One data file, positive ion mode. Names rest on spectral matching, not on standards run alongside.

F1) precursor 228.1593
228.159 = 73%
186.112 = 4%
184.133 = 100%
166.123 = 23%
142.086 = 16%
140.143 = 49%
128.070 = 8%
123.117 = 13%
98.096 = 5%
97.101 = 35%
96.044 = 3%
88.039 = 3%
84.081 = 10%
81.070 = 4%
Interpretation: Ion formula C12H22NO3+; adduct and structure open. Eluted at 2.3 min.
Assigned peaks: 228.159 C12H22NO3+ (precursor); 184.133 C10H18NO2+ (loss of C2H4O); 166.123 C10H16NO+ (loss of C2H6O2); 142.086 C7H12NO2+ (loss of C5H10O); 140.143 C9H18N+ (loss of C3H4O3); 128.070 C6H10NO2+; 123.117 C9H15+; 98.096 C6H12N+; 97.101 C7H13+; 84.081 C5H10N+

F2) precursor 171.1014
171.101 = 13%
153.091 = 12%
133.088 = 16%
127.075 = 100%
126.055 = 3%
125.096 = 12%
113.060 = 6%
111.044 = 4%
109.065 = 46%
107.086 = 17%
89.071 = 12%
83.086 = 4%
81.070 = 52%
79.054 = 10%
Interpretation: Ion formula C9H15O3+; adduct and structure open. May be an in-source fragment. Eluted at 2.3 min.
Assigned peaks: 171.101 C9H15O3+ (precursor); 153.091 C9H13O2+ (loss of H2O); 127.075 C7H11O2+ (loss of C2H4O); 125.096 C8H13O+ (loss of CH2O2); 113.060 C6H9O2+ (loss of C3H6O); 111.044 C6H7O2+ (loss of C3H8O); 109.065 C7H9O+ (loss of C2H6O2); 107.086 C8H11+ (loss of CH2O2 + H2O); 81.070 C6H9+ (loss of C3H6O3); 79.054 C6H7+ (loss of C3H8O3)

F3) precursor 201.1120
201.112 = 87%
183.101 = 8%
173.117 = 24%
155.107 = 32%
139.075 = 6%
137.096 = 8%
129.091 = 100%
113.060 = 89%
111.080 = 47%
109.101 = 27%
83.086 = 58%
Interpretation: Ion formula C10H17O4+; adduct and structure open. Eluted at 2.3 min.
Assigned peaks: 201.112 C10H17O4+ (precursor); 183.101 C10H15O3+ (loss of H2O); 173.117 C9H17O3+ (loss of CO); 155.107 C9H15O2+ (loss of CH2O2); 139.075 C8H11O2+ (loss of C2H6O2); 137.096 C9H13O+ (loss of CH2O2 + H2O); 129.091 C7H13O2+ (loss of C3H4O2); 113.060 C6H9O2+ (loss of C4H8O2); 111.080 C7H11O+ (loss of C3H6O3); 109.101 C8H13+ (loss of C2H4O4); 83.086 C6H11+

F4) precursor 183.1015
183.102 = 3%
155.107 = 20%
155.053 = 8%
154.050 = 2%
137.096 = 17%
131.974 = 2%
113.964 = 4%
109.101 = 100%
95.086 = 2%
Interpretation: Ion formula C10H15O3+; adduct and structure open. Eluted at 2.3 min.
Assigned peaks: 183.102 C10H15O3+ (precursor); 155.107 C9H15O2+ (loss of CO); 137.096 C9H13O+ (loss of CH2O2); 109.101 C8H13+ (loss of C2H2O3)

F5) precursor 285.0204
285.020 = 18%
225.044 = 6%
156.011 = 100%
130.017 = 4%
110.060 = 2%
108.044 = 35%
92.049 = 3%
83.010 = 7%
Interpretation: Neutral formula C10H9ClN4O2S ([M+H]+); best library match Sulfachloropyridazine, SMILES Nc1ccc(S(=O)(=O)Nc2ccc(Cl)nn2)cc1. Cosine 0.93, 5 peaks. Eluted at 2.4 min.
Assigned peaks: 285.020 C10H10ClN4O2S+ (precursor); 156.011 C6H6NO2S+ from *S(=O)(=O)c1ccc(N)cc1; 130.017 C4H5ClN3+ from *Nc1ccc(Cl)nn1; 110.060 C6H8NO+; 108.044 C6H6NO+; 92.049 C6H6N+ from *c1ccc(N)cc1

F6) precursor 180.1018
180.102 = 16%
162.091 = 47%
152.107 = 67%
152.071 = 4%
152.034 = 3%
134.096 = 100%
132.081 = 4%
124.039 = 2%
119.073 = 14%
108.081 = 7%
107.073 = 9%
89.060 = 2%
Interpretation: Likely formula C10H13NO2 ([M+H]+, ion C10H14NO2+). Eluted at 2.4 min.
Assigned peaks: 180.102 C10H14NO2+ (precursor); 162.091 C10H12NO+ (loss of H2O); 152.107 C9H14NO+ (loss of CO); 134.096 C9H12N+ (loss of CH2O2); 132.081 C9H10N+ (loss of CH4O2); 119.073 C8H9N+•; 108.081 C7H10N+ (loss of C3H4O2)

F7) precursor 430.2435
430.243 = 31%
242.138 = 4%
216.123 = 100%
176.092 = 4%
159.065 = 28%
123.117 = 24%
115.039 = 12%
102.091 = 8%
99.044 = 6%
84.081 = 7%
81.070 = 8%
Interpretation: Ion formula C21H36NO8+; adduct and structure open. Likely class: Carboxylic acids and derivatives. Eluted at 2.4 min.
Assigned peaks: 430.243 C21H36NO8+ (precursor); 242.138 C12H20NO4+; 216.123 C10H18NO4+; 176.092 C7H14NO4+; 159.065 C7H11O4+; 123.117 C9H15+; 115.039 C5H7O3+; 102.091 C5H12NO+; 99.044 C5H7O2+; 84.081 C5H10N+; 81.070 C6H9+

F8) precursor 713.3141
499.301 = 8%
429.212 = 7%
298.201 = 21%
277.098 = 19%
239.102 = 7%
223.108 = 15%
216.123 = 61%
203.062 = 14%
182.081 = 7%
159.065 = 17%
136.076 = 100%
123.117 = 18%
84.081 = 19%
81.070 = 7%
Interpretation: Likely formula C34H44N6O11 ([M+H]+, ion C34H45N6O11+). Eluted at 2.4 min.
Assigned peaks: 298.201 C16H28NO4+; 277.098 C17H13N2O2+; 239.102 C11H15N2O4+; 223.108 C11H15N2O3+; 216.123 C10H18NO4+; 182.081 C9H12NO3+; 159.065 C7H11O4+; 136.076 C8H10NO+; 123.117 C9H15+; 84.081 C5H10N+; 81.070 C6H9+
Ranked candidates for C34H44N6O11 [M+H]+: CC(C)CC(NC(=O)C1CCC(=O)N1)C(=O)NC(CO)C(=O)NC(Cc1ccc(O)cc1)C(=O)NCC(=O)NC(Cc1ccc(O)cc1)C(=O)O (in silico) (0.14); CCC(C)C(NC(=O)C1CCC(=O)N1)C(=O)NC(CO)C(=O)NC(Cc1ccc(O)cc1)C(=O)NCC(=O)NC(Cc1ccc(O)cc1)C(=O)O (in silico) (0.04); something else (0.82)

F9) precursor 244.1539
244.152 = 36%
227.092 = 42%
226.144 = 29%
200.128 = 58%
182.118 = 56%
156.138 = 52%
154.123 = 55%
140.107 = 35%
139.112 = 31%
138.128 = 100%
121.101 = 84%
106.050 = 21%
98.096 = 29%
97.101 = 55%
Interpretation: Ion formula C12H22NO4+; adduct and structure open. Eluted at 2.6 min.
Assigned peaks: 244.152 C12H22NO4+ (precursor); 226.144 C12H20NO3+ (loss of H2O); 200.128 C10H18NO3+ (loss of C2H4O); 182.118 C10H16NO2+ (loss of C2H6O2); 156.138 C9H18NO+ (loss of C3H4O3); 154.123 C9H16NO+ (loss of C3H6O3); 140.107 C8H14NO+; 139.112 C9H15O+; 138.128 C9H16N+; 121.101 C9H13+; 106.050 C3H8NO3+; 98.096 C6H12N+; 97.101 C7H13+

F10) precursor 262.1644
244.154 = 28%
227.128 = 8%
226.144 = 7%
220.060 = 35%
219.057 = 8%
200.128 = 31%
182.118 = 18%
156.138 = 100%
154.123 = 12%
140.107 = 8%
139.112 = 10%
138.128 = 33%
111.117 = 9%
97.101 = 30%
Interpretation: Likely formula C12H23NO5 ([M+H]+, ion C12H24NO5+). Eluted at 2.6 min.
Assigned peaks: 244.154 C12H22NO4+ (loss of H2O); 227.128 C12H19O4+ (loss of H2O + NH3); 226.144 C12H20NO3+ (loss of 2 H2O); 200.128 C10H18NO3+ (loss of C2H6O2); 182.118 C10H16NO2+ (loss of C2H8O3); 156.138 C9H18NO+; 154.123 C9H16NO+; 140.107 C8H14NO+; 139.112 C9H15O+; 138.128 C9H16N+; 111.117 C8H15+; 97.101 C7H13+

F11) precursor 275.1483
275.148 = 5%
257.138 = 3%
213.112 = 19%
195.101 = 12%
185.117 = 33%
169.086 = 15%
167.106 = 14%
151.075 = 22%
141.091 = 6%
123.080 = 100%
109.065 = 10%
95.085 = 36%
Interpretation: Ion formula C13H23O6+; adduct and structure open. Eluted at 2.7 min.
Assigned peaks: 275.148 C13H23O6+ (precursor); 213.112 C11H17O4+ (loss of C2H6O2); 195.101 C11H15O3+ (loss of C2H8O3); 185.117 C10H17O3+ (loss of C3H6O3); 169.086 C9H13O3+; 167.106 C10H15O2+; 151.075 C9H11O2+; 141.091 C8H13O2+; 123.080 C8H11O+; 109.065 C7H9O+; 95.085 C7H11+

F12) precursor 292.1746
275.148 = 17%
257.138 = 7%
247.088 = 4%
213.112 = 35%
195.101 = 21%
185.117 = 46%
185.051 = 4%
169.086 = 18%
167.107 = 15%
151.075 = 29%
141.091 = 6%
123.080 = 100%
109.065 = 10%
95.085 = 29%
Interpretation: Likely formula C13H22O6 ([M+NH4]+, ion C13H26NO6+). Eluted at 2.7 min.
Assigned peaks: 275.148 C13H23O6+ (loss of NH3); 257.138 C13H21O5+ (loss of H2O + NH3); 213.112 C11H17O4+ (loss of C2H9NO2); 195.101 C11H15O3+ (loss of C2H11NO3); 185.117 C10H17O3+; 167.107 C10H15O2+; 151.075 C9H11O2+; 141.091 C8H13O2+; 123.080 C8H11O+; 109.065 C7H9O+; 95.085 C7H11+

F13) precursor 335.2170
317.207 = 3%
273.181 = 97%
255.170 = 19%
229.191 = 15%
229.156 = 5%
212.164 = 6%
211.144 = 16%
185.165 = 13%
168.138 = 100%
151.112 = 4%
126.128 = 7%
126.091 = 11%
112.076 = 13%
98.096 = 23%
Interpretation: Likely formula C15H30N2O6 ([M+H]+, ion C15H31N2O6+). Eluted at 2.7 min.
Assigned peaks: 273.181 C13H25N2O4+ (loss of C2H6O2); 255.170 C13H23N2O3+ (loss of C2H8O3); 229.191 C12H25N2O2+; 212.164 C12H22NO2+; 185.165 C10H21N2O+; 168.138 C10H18NO+; 126.128 C8H16N+; 126.091 C7H12NO+; 112.076 C6H10NO+; 98.096 C6H12N+
Ranked candidates for C15H30N2O6 [M+H]+: CC(CCNC(=O)OCCO)CC(C)(C)CNC(=O)OCCO (0.19); CC(CNC(=O)OCCO)CC(C)(C)CCNC(=O)OCCO (0.11); O=C(NCCCCCCCCCNC(=O)OCCO)OCCO (in silico) (0.04); something else (0.66)

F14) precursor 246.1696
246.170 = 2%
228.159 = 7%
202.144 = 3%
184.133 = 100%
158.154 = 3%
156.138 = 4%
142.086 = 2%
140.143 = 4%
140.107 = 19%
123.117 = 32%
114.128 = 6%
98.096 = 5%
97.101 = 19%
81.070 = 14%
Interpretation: Ion formula C12H24NO4+; adduct and structure open. Eluted at 2.7 min.
Assigned peaks: 246.170 C12H24NO4+ (precursor); 228.159 C12H22NO3+ (loss of H2O); 184.133 C10H18NO2+ (loss of C2H6O2); 140.143 C9H18N+; 140.107 C8H14NO+; 123.117 C9H15+; 114.128 C7H16N+; 98.096 C6H12N+; 97.101 C7H13+; 81.070 C6H9+

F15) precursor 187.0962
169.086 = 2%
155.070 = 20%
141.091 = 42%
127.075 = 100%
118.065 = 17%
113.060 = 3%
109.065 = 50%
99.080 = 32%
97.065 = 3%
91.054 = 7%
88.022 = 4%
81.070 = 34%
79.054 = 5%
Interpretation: Ion formula C9H15O4+; adduct and structure open. Eluted at 2.7 min.
Assigned peaks: 155.070 C8H11O3+ (loss of CH4O); 141.091 C8H13O2+ (loss of CH2O2); 127.075 C7H11O2+ (loss of C2H4O2); 109.065 C7H9O+ (loss of C2H6O3); 99.080 C6H11O+ (loss of C3H4O3); 91.054 C7H7+ (loss of C2H8O4); 81.070 C6H9+; 79.054 C6H7+

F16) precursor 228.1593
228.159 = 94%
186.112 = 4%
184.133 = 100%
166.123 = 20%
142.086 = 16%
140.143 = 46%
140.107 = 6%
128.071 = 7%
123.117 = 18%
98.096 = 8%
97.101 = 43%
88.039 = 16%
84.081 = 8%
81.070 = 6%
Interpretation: Ion formula C12H22NO3+; adduct and structure open. Eluted at 2.7 min.
Assigned peaks: 228.159 C12H22NO3+ (precursor); 186.112 C9H16NO3+ (loss of C3H6); 184.133 C10H18NO2+ (loss of C2H4O); 166.123 C10H16NO+ (loss of C2H6O2); 142.086 C7H12NO2+ (loss of C5H10O); 140.143 C9H18N+ (loss of C3H4O3); 140.107 C8H14NO+ (loss of C4H8O2); 128.071 C6H10NO2+; 123.117 C9H15+; 98.096 C6H12N+; 97.101 C7H13+; 88.039 C3H6NO2+; 84.081 C5H10N+; 81.070 C6H9+

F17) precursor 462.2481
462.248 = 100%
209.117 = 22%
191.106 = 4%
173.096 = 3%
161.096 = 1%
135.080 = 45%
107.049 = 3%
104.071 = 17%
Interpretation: Tentative composition C25H36NO7+. Eluted at 2.8 min.
Assigned peaks: 462.248 C25H36NO7+ (precursor); 209.117 C12H17O3+; 191.106 C12H15O2+; 173.096 C12H13O+; 135.080 C9H11O+; 107.049 C7H7O+; 104.071 C4H10NO2+

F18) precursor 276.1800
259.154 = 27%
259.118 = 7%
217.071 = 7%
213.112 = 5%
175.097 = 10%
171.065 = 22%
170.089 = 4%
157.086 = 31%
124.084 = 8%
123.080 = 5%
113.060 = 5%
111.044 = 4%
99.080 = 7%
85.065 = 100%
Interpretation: Likely formula C13H22O5 ([M+NH4]+, ion C13H26NO5+). Eluted at 2.8 min.
Assigned peaks: 259.154 C13H23O5+ (loss of NH3); 213.112 C11H17O4+ (loss of C2H9NO); 175.097 C8H15O4+; 157.086 C8H13O3+; 123.080 C8H11O+; 113.060 C6H9O2+; 111.044 C6H7O2+; 99.080 C6H11O+; 85.065 C5H9O+

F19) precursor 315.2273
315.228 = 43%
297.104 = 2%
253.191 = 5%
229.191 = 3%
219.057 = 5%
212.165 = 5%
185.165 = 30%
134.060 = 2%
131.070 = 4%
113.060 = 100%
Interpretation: Likely formula C16H30N2O4 ([M+H]+, ion C16H31N2O4+). Eluted at 2.9 min.
Assigned peaks: 315.228 C16H31N2O4+ (precursor); 253.191 C14H25N2O2+ (loss of C2H6O2); 212.165 C12H22NO2+; 185.165 C10H21N2O+; 131.070 C6H11O3+; 113.060 C6H9O2+

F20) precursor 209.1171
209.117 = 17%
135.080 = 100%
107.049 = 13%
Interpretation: Ion formula C12H17O3+; adduct and structure open. Eluted at 2.9 min.
Assigned peaks: 209.117 C12H17O3+ (precursor); 135.080 C9H11O+ (loss of C3H6O2); 107.049 C7H7O+

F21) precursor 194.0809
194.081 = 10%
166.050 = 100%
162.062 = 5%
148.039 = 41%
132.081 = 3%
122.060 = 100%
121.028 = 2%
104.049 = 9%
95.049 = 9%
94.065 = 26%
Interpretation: Likely formula C10H11NO3 ([M+H]+, ion C10H12NO3+). Eluted at 2.9 min.
Assigned peaks: 194.081 C10H12NO3+ (precursor); 166.050 C8H8NO3+ (loss of C2H4); 148.039 C8H6NO2+ (loss of C2H6O); 122.060 C7H8NO+ (loss of C3H4O2); 104.049 C7H6N+ (loss of C3H6O3); 95.049 C6H7O+ (loss of C4H5NO2); 94.065 C6H8N+

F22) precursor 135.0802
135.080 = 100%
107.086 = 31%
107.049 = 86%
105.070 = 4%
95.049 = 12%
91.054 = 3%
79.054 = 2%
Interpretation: Ion formula C9H11O+; adduct and structure open. Co-elutes with F20, which gives this ion as a fragment: possibly formed in the source. Eluted at 2.9 min.
Assigned peaks: 135.080 C9H11O+ (precursor); 107.086 C8H11+ (loss of CO); 107.049 C7H7O+ (loss of C2H4); 105.070 C8H9+ (loss of CH2O); 95.049 C6H7O+ (loss of C3H4)

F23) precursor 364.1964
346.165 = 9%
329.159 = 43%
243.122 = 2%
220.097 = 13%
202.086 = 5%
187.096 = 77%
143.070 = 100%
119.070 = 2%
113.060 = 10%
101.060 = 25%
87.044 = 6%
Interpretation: Likely formula C16H26O8 ([M+NH4]+, ion C16H30NO8+). Eluted at 3.1 min.
Assigned peaks: 329.159 C16H25O7+ (loss of H2O + NH3); 187.096 C9H15O4+; 143.070 C7H11O3+; 113.060 C6H9O2+; 101.060 C5H9O2+; 87.044 C4H7O2+
Ranked candidates for C16H26O8 [M+NH4]+: C=C(C)C(=O)OCC(O)COCCOCC(O)COC(=O)C(=C)C (0.18); C=C(C)C(=O)COC(O)COCCOCC(O)COC(=O)C(=C)C (0.05); CC=CC(=O)OCC(O)COCCOCC(O)COC(=O)C=CC (0.04); something else (0.73)

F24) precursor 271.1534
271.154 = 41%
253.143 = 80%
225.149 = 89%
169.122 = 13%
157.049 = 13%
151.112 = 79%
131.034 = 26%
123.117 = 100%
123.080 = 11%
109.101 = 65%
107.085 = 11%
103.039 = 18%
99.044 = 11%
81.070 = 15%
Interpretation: Ion formula C14H23O5+; adduct and structure open. Eluted at 3.1 min.
Assigned peaks: 271.154 C14H23O5+ (precursor); 253.143 C14H21O4+ (loss of H2O); 225.149 C13H21O3+ (loss of CH2O2); 169.122 C10H17O2+; 157.049 C7H9O4+; 151.112 C10H15O+; 131.034 C5H7O4+; 123.117 C9H15+; 123.080 C8H11O+; 109.101 C8H13+; 107.085 C8H11+; 103.039 C4H7O3+; 99.044 C5H7O2+; 81.070 C6H9+

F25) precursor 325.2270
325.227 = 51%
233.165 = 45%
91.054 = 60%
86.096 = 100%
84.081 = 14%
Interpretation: [M]+, C21H29N2O, c1(C)cccc(C)c1NC(=O)C[N+](CC)(CC)Cc1ccccc1, Denatonium [level 2]. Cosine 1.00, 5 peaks. Eluted at 3.1 min.
Assigned peaks: 325.227 C21H29N2O+ (precursor); 233.165 C14H21N2O+ (loss of C7H8); 91.054 C7H7+ benzyl/tropylium; 86.096 C5H12N+; 84.081 C5H10N+

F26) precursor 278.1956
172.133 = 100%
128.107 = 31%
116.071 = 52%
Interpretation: Likely formula C13H27NO5 ([M+H]+, ion C13H28NO5+). Eluted at 3.1 min.
Assigned peaks: 172.133 C9H18NO2+; 128.107 C7H14NO+; 116.071 C5H10NO2+

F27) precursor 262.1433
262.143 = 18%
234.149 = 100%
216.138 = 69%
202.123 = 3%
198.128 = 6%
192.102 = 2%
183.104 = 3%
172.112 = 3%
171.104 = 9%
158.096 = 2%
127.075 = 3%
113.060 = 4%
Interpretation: Likely formula C15H19NO3 ([M+H]+, ion C15H20NO3+). Eluted at 3.1 min.
Assigned peaks: 262.143 C15H20NO3+ (precursor); 234.149 C14H20NO2+ (loss of CO); 216.138 C14H18NO+ (loss of CH2O2); 198.128 C14H16N+ (loss of CH2O2 + H2O)

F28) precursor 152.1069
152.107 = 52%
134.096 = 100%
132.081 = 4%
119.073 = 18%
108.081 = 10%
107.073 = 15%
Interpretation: Ion formula C9H14NO+; adduct and structure open. Eluted at 3.2 min.
Assigned peaks: 152.107 C9H14NO+ (precursor); 134.096 C9H12N+ (loss of H2O); 119.073 C8H9N+•; 108.081 C7H10N+ (loss of C2H4O); 107.073 C7H9N+•

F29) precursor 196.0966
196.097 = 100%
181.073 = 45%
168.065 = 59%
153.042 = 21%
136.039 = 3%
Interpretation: Ion formula C10H14NO3+; adduct and structure open. Likely class: Benzene and substituted derivatives. Eluted at 3.2 min.
Assigned peaks: 196.097 C10H14NO3+ (precursor); 181.073 C9H11NO3+•; 168.065 C8H10NO3+ (loss of C2H4); 153.042 C7H7NO3+•; 136.039 C7H6NO2+ (loss of C3H8O)

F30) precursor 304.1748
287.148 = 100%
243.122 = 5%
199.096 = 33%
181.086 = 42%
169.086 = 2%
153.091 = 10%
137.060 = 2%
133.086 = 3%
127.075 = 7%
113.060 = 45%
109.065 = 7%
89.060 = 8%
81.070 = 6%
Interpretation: Tentative composition C14H26NO6+. Eluted at 3.3 min.
Assigned peaks: 287.148 C14H23O6+ (loss of NH3); 243.122 C12H19O5+ (loss of C2H7NO); 199.096 C10H15O4+; 153.091 C9H13O2+; 127.075 C7H11O2+; 113.060 C6H9O2+; 109.065 C7H9O+; 89.060 C4H9O2+; 81.070 C6H9+

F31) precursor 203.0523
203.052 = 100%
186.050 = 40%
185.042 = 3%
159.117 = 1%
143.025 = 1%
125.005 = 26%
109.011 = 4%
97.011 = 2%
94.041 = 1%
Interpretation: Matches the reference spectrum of Diphenylsulfoxide. Formula C12H10OS, ion [M+H]+, structure O=S(c1ccccc1)c1ccccc1. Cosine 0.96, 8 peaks. Eluted at 3.3 min.
Assigned peaks: 203.052 C12H11OS+ (precursor); 186.050 C12H10S+•; 185.042 C12H9S+ (loss of H2O); 125.005 C6H5OS+ from *S(=O)c1ccccc1; 109.011 C6H5S+ (loss of C6H6O); 97.011 C5H5S+

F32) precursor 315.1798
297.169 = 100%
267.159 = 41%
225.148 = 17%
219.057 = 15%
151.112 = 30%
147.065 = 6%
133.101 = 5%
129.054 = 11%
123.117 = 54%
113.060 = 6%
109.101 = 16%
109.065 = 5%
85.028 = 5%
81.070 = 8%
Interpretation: Ion formula C16H27O6+; adduct and structure open. Eluted at 3.3 min.
Assigned peaks: 297.169 C16H25O5+ (loss of H2O); 267.159 C15H23O4+ (loss of CH4O2); 225.148 C13H21O3+ (loss of C3H6O3); 151.112 C10H15O+; 147.065 C6H11O4+; 133.101 C10H13+; 129.054 C6H9O3+; 123.117 C9H15+; 113.060 C6H9O2+; 109.101 C8H13+; 109.065 C7H9O+; 85.028 C4H5O2+; 81.070 C6H9+

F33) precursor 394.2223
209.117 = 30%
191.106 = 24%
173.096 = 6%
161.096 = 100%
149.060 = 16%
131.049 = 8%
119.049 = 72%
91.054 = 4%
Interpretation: Ion formula C21H32NO6+; adduct and structure open. Eluted at 3.4 min.
Assigned peaks: 209.117 C12H17O3+; 191.106 C12H15O2+; 173.096 C12H13O+; 161.096 C11H13O+; 149.060 C9H9O2+; 131.049 C9H7O+; 119.049 C8H7O+

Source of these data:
Sample origin: Homo sapiens
Mass spectrometer: Q Exactive
Preparation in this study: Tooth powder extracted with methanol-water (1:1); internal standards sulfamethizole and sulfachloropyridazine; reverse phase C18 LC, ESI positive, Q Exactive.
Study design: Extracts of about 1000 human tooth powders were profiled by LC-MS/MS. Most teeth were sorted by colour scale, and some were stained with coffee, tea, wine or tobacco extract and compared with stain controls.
Clinical group: no disease reported
Method: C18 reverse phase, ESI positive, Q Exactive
Material: tooth powder
Extract: methanol-water (1:1)
Project: phase2 1000 teeth
Keywords: Teeth, Stains
Repository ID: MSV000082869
